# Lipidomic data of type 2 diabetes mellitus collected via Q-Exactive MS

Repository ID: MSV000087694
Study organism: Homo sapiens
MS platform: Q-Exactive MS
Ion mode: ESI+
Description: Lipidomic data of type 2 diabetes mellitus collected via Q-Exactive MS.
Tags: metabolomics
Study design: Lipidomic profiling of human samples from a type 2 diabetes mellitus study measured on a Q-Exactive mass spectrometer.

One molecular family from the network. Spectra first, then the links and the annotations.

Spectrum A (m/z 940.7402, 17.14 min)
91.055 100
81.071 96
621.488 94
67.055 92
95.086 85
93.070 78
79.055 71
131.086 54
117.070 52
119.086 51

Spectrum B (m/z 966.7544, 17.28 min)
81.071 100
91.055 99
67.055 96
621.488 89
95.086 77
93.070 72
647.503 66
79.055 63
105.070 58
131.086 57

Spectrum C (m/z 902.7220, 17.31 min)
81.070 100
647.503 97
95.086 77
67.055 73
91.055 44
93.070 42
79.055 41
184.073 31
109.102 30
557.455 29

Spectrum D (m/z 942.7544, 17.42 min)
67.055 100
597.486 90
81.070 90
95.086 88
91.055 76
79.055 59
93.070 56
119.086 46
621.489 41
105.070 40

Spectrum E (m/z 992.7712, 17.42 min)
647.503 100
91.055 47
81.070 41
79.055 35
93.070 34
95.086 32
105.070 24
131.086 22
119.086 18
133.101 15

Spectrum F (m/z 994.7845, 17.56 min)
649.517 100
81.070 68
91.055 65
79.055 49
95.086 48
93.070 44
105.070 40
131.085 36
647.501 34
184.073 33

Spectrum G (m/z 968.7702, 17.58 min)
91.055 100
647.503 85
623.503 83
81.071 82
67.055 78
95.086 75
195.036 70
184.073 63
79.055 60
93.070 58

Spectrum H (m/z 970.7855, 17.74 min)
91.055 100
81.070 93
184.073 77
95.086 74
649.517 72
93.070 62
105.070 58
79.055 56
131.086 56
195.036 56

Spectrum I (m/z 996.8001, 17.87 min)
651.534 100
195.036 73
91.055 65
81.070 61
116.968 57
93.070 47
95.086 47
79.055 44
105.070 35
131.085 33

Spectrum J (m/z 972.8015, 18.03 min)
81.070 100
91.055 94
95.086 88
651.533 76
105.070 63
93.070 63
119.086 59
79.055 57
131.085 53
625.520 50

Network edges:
F to I: +2.016, +H2
G to F: +26.014, +C2H2
B to F: +28.030, +C2H4
H to F: +23.999, +C2
D to F: +52.030, +C4H4
J to I: +23.999, +C2
E to I: +4.029, +H4
A to G: +28.030, +C2H4
C to G: +66.048, +C5H6

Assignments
F: [M+NH4]+ of TG 62:13, C65H100O6 (rule-based lipid annotation).
I: [M+NH4]+ of TG 62:12, C65H102O6 (rule-based lipid annotation).
G: The ion is best explained as C63H102NO6+.
B: Lipid: TG 60:13 (C63H96O6, [M+NH4]+).
H: Formula only (level 4): ion C63H104NO6+; adduct uncertain.
D: Level 3: TG 58:11 | C61H96O6 | [M+NH4]+.
J: Ion formula C63H106NO6+; adduct and structure open.
E: Lipid: TG 62:14 (C65H98O6, [M+NH4]+). Sum composition; the individual chains are not resolved.
A: Tentative composition C61H98NO6+.
C: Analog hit: TG 58:10 | [M+NH4]+ | delta -42.0470 | -C3H6. Likely C58H92O6, observed as [M+NH4]+. The link is tentative.
